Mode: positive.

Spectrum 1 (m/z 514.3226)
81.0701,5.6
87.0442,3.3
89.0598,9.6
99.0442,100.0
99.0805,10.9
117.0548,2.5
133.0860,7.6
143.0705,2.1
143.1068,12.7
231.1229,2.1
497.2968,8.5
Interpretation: Likely formula C23H44O11 ([M+NH4]+, ion C23H48NO11+). Estimated probability 0.93. Retention time: 6.4 min.
Fragment ions: 497.2968 C23H45O11+ (loss of NH3); 143.1068 C8H15O2+; 133.0860 C6H13O3+; 99.0805 C6H11O+; 99.0442 C5H7O2+; 89.0598 C4H9O2+; 81.0701 C6H9+

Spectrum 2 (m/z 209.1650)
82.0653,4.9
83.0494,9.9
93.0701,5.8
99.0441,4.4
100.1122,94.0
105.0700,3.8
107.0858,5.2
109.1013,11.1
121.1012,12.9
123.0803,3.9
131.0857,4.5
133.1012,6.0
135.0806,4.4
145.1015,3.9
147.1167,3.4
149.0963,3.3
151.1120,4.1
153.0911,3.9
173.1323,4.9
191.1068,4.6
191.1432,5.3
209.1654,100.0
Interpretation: Likely formula C12H20N2O ([M+H]+, ion C12H21N2O+). Estimated probability 0.90. Retention time: 6.4 min.
Fragment ions: 209.1654 precursor; 151.1120 C10H15O+ (loss of C2H6N2); 145.1015 C11H13+ (loss of CH8N2O); 135.0806 C9H11O+ (loss of C3H10N2); 133.1012 C10H13+ (loss of C2H8N2O); 131.0857 C10H11+ (loss of C2H10N2O); 123.0803 C8H11O+ (loss of C4H10N2); 121.1012 C9H13+ (loss of C3H8N2O); 109.1013 C8H13+ (loss of C4H8N2O); 107.0858 C8H11+ (loss of C4H10N2O); 105.0700 C8H9+ (loss of C4H12N2O); 100.1122 C6H14N+ (loss of C6H7NO); 93.0701 C7H9+ (loss of C5H12N2O); 83.0494 C5H7O+ (loss of C7H14N2); 82.0653 C5H8N+ (loss of C7H13NO)

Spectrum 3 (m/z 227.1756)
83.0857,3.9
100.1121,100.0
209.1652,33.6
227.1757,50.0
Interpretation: The ion is C12H23N2O2+. Estimated probability 1.00. Retention time: 6.4 min.
Fragment ions: 227.1757 precursor; 209.1652 C12H21N2O+ (loss of H2O); 100.1121 C6H14N+ (loss of C6H9NO2)

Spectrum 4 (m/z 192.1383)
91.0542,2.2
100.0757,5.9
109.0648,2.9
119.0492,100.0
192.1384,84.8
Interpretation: The ion is C12H18NO+. Estimated probability 1.00. Retention time: 6.3 min.
Fragment ions: 192.1384 precursor; 119.0492 C8H7O+ (loss of C4H11N); 100.0757 C5H10NO+ (loss of C7H8)

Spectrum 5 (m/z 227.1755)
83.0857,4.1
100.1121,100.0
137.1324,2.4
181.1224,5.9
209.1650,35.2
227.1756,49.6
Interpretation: The ion is C12H23N2O2+. Estimated probability 1.00. Retention time: 6.3 min.
Fragment ions: 227.1756 precursor; 209.1650 C12H21N2O+ (loss of H2O); 181.1224 C11H17O2+ (loss of CH6N2); 100.1121 C6H14N+ (loss of C6H9NO2); 83.0857 C6H11+ (loss of C6H12N2O2)

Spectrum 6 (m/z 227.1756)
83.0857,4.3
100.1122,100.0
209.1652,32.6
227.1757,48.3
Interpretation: The ion is C12H23N2O2+. Estimated probability 1.00. Retention time: 6.5 min.
Fragment ions: 227.1757 precursor; 209.1652 C12H21N2O+ (loss of H2O); 100.1122 C6H14N+ (loss of C6H9NO2); 83.0857 C6H11+ (loss of C6H12N2O2)

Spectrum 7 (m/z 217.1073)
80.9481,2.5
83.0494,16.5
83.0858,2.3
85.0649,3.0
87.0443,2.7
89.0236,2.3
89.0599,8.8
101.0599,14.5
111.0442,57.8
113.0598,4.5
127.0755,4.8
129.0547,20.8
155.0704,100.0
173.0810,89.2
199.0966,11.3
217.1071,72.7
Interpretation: The ion is C10H17O5+. Estimated probability 0.99. Retention time: 6.5 min.
Fragment ions: 217.1071 precursor; 199.0966 C10H15O4+ (loss of H2O); 173.0810 C8H13O4+ (loss of C2H4O); 155.0704 C8H11O3+ (loss of C2H6O2); 129.0547 C6H9O3+ (loss of C4H8O2); 127.0755 C7H11O2+ (loss of C3H6O3); 113.0598 C6H9O2+ (loss of C4H8O3); 111.0442 C6H7O2+ (loss of C4H10O3); 101.0599 C5H9O2+ (loss of C5H8O3); 89.0599 C4H9O2+ (loss of C6H8O3); 83.0494 C5H7O+ (loss of C5H10O4)

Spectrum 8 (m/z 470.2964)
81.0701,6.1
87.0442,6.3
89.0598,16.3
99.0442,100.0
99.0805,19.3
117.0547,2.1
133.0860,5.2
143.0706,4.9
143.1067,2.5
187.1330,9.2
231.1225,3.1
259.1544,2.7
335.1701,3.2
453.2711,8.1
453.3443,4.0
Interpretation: Likely formula C21H40O10 ([M+NH4]+, ion C21H44NO10+). Estimated probability 0.98. Retention time: 6.4 min.
Fragment ions: 453.2711 C21H41O10+ (loss of NH3); 187.1330 C10H19O3+; 143.0706 C7H11O3+; 133.0860 C6H13O3+; 99.0805 C6H11O+; 99.0442 C5H7O2+; 89.0598 C4H9O2+; 87.0442 C4H7O2+; 81.0701 C6H9+

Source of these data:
Source given for the study: environmental samples
Mass spectrometer: Q Exactive
Sample: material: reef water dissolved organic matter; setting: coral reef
Project: Moorea2021 Diel PearlJam Recharge
